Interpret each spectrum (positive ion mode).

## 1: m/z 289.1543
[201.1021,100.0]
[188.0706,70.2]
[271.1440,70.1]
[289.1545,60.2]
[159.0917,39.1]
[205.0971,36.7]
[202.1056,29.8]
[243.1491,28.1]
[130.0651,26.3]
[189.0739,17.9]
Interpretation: Ion C16H21N2O3+, likely [M+H]+ of C16H20N2O3; structure open. Retention 175 s.
Annotated peaks: m/z 289.1545 C16H21N2O3+ precursor; m/z 271.1440 C16H19N2O2+ (H2O lost); m/z 243.1491 C15H19N2O+ (CH2O2 lost); m/z 205.0971 C11H13N2O2+ (C5H8O lost); m/z 201.1021 C12H13N2O+ (C4H8O2 lost); m/z 188.0706 C11H10NO2+; m/z 159.0917 C10H11N2+; m/z 130.0651 C9H8N+
Chance of each structure for C16H20N2O3 [M+H]+: N-(2-methylbutanoyl)-tryptophan, CCC(C)C(=O)NC(Cc1c[nH]c2ccccc12)C(=O)O, p=0.07; propan-2-yl (2S)-2-acetamido-3-(1H-indol-3-yl)propanoate, CC(=O)NC(Cc1c[nH]c2ccccc12)C(=O)OC(C)C, p=0.06; Trp-C5:0, CCCCC(=O)NC(Cc1c[nH]c2ccccc12)C(=O)O, p=0.04; other, p=0.83

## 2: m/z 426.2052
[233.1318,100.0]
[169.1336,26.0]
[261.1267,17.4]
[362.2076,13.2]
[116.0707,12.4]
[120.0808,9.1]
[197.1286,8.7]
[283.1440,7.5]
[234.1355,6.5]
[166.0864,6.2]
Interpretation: Ion C20H32N3O5S+, likely [M+H]+ of C20H31N3O5S; structure open. Likely class: Polypeptides. Retention 177 s.
Annotated peaks: m/z 362.2076 C19H28N3O4+ (CH4OS lost); m/z 283.1440 C17H19N2O2+; m/z 197.1286 C10H17N2O2+; m/z 169.1336 C9H17N2O+; m/z 166.0864 C9H12NO2+; m/z 120.0808 C8H10N+; m/z 116.0707 C5H10NO2+

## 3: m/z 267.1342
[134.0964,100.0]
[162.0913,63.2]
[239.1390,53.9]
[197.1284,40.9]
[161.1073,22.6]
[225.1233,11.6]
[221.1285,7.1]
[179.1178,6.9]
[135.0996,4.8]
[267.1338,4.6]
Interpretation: Ion C13H19N2O4+, likely [M+H]+ of C13H18N2O4; structure open. Likely class: Carboxylic acids and derivatives. Retention 179 s.
Annotated peaks: m/z 267.1338 C13H19N2O4+ precursor; m/z 239.1390 C12H19N2O3+ (CO lost); m/z 225.1233 C11H17N2O3+ (C2H2O lost); m/z 221.1285 C12H17N2O2+ (CH2O2 lost); m/z 197.1284 C10H17N2O2+ (C3H2O2 lost); m/z 179.1178 C10H15N2O+ (C3H4O3 lost); m/z 162.0913 C10H12NO+; m/z 161.1073 C10H13N2+; m/z 134.0964 C9H12N+
Chance of each structure for C13H18N2O4 [M+H]+: CC(=O)NC(CCCCn1cccc1C=O)C(=O)O (in silico), p=0.19; other, p=0.81

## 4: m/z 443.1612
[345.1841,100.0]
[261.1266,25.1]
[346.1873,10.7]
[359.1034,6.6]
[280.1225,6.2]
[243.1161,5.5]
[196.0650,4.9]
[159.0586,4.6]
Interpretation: Ion C16H32N2O8PS+, likely [M+H]+ of C16H31N2O8PS; structure open. Retention 200 s.
Annotated peaks: m/z 359.1034 C11H24N2O7PS+ (C5H8O lost); m/z 345.1841 C16H29N2O4S+ (H3PO4 lost); m/z 261.1266 C11H21N2O3S+; m/z 243.1161 C11H19N2O2S+; m/z 159.0586 C6H11N2OS+
Chance of each structure for C16H31N2O8PS [M+H]+: CCCCC(=O)SCCNC(=O)CCNC(=O)C(O)C(C)(C)COP(=O)(O)O (in silico), p=0.13; CC(C)CC(=O)SCCNC(=O)CCNC(=O)C(O)C(C)(C)COP(=O)(O)O (in silico), p=0.06; other, p=0.81

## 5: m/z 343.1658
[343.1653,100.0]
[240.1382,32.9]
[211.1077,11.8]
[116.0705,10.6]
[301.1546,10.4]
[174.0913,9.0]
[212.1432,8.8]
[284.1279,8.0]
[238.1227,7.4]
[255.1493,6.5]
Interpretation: Composition C19H23N2O4+; not identified further. Retention 205 s.
Annotated peaks: m/z 343.1653 C19H23N2O4+ precursor; m/z 301.1546 C17H21N2O3+ (C2H2O lost); m/z 284.1279 C17H18NO3+ (C2H5NO lost); m/z 255.1493 C16H19N2O+ (C3H4O3 lost); m/z 240.1382 C16H18NO+; m/z 238.1227 C16H16NO+; m/z 212.1432 C15H18N+; m/z 211.1077 C10H15N2O3+; m/z 174.0913 C11H12NO+; m/z 116.0705 C5H10NO2+

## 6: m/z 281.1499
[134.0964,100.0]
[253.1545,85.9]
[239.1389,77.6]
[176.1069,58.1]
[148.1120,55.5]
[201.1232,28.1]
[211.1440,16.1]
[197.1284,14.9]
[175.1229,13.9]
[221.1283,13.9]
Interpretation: Composition C14H21N2O4+; not identified further. Likely class: Carboxylic acids and derivatives. Retention 205 s.
Annotated peaks: m/z 253.1545 C13H21N2O3+ (CO lost); m/z 239.1389 C12H19N2O3+ (C2H2O lost); m/z 221.1283 C12H17N2O2+ (C2H4O2 lost); m/z 211.1440 C11H19N2O2+ (C3H2O2 lost); m/z 201.1232 C9H17N2O3+ (C5H4O lost); m/z 197.1284 C10H17N2O2+ (C4H4O2 lost); m/z 176.1069 C11H14NO+; m/z 175.1229 C11H15N2+; m/z 148.1120 C10H14N+; m/z 134.0964 C9H12N+
Chance of each structure for C14H20N2O4 [M+H]+: CC(=O)NC(CCCCn1c(C)ccc1C=O)C(=O)O (in silico), p=0.14; CC(=O)NC1C=CC(CCC(NC(C)=O)C(=O)O)C=C1, p=0.09; CC(=O)NC(CCCCn1cccc1C(C)=O)C(=O)O (in silico), p=0.04; other, p=0.73

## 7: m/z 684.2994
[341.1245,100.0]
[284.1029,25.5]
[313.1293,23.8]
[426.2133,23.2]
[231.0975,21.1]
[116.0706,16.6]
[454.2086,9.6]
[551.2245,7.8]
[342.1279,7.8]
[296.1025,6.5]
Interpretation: Ion C32H42N7O10+, likely [M+H]+ of C32H41N7O10; structure open. Likely class: Polypeptides. Retention 211 s.
Annotated peaks: m/z 551.2245 C27H31N6O7+; m/z 341.1245 C17H17N4O4+; m/z 313.1293 C16H17N4O3+; m/z 296.1025 C16H14N3O3+; m/z 284.1029 C15H14N3O3+; m/z 231.0975 C9H15N2O5+; m/z 116.0706 C5H10NO2+

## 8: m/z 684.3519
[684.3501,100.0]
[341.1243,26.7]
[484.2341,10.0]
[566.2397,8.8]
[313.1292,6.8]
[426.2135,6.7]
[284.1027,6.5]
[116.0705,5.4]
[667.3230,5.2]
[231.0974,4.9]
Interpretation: Ion C34H47FN7O7+; neutral C34H46FN7O7, RDBE 15; structure open. Retention 212 s.
Annotated peaks: m/z 684.3501 C34H47FN7O7+ precursor; m/z 667.3230 C34H44FN6O7+ (NH3 lost); m/z 566.2397 C29H33FN5O6+; m/z 284.1027 C15H14N3O3+; m/z 231.0974 C9H15N2O5+; m/z 116.0705 C5H10NO2+

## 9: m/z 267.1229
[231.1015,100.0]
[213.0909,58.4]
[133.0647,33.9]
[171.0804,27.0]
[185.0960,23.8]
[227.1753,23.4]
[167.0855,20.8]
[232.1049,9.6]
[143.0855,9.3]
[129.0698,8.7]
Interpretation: Composition C14H19O5+; not identified further. Retention 214 s.
Annotated peaks: m/z 231.1015 C14H15O3+ (2 H2O lost); m/z 213.0909 C14H13O2+ (3 H2O lost); m/z 185.0960 C13H13O+ (CH6O4 lost); m/z 171.0804 C12H11O+ (C2H8O4 lost); m/z 167.0855 C13H11+; m/z 143.0855 C11H11+; m/z 133.0647 C9H9O+; m/z 129.0698 C10H9+

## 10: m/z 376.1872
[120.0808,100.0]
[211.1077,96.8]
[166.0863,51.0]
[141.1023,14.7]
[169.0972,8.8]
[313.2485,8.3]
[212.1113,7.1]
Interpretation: Ion C19H26N3O5+, likely [M+H]+ of C19H25N3O5; structure open. Likely class: Carboxylic acids and derivatives. Retention 219 s.
Annotated peaks: m/z 211.1077 C10H15N2O3+; m/z 169.0972 C8H13N2O2+; m/z 166.0863 C9H12NO2+; m/z 141.1023 C7H13N2O+; m/z 120.0808 C8H10N+
Chance of each structure for C19H25N3O5 [M+H]+: CC(C)CC1NC(=O)C(CC(=O)NC(Cc2ccccc2)C(=O)O)NC1=O (in silico), p=0.22; other, p=0.78

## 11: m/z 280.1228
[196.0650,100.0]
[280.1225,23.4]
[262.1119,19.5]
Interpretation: Ion C12H18N5OS+, likely [M+H]+ of C12H17N5OS; structure open. Retention 223 s.
Annotated peaks: m/z 280.1225 C12H18N5OS+ precursor; m/z 262.1119 C12H16N5S+ (H2O lost); m/z 196.0650 C7H10N5S+ (C5H8O lost)
Chance of each structure for C12H17N5OS [M+H]+: CSc1nc(NCC=C(C)CO)c2c(ncn2C)n1, p=0.19; CSc1nc(NCC=C(C)CO)c2ncn(C)c2n1 (in silico), p=0.06; CSc1nc(N(C)CC=C(C)CO)c2[nH]cnc2n1 (in silico), p=0.04; other, p=0.71

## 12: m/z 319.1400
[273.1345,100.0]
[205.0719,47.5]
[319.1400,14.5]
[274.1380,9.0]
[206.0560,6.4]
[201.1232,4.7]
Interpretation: Ion C15H19N4O4+, likely [M+H]+ of C15H18N4O4; structure open. Retention 240 s.
Annotated peaks: m/z 319.1400 C15H19N4O4+ precursor; m/z 273.1345 C14H17N4O2+ (CH2O2 lost); m/z 206.0560 C9H8N3O3+; m/z 205.0719 C9H9N4O2+
Chance of each structure for C15H18N4O4 [M+H]+: CCC(C)C(NC(=O)c1ccc2nc(C)[nH]c(=O)c2n1)C(=O)O (in silico), p=0.15; other, p=0.85

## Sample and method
Species: Streptomyces sp.
Instrument: Q Exactive
Sample: material: culture extract; extract: methanol; time: 14 days; medium: ISP-2 agar; method: C18 reversed phase, positive mode DDA, Q Exactive
Dataset: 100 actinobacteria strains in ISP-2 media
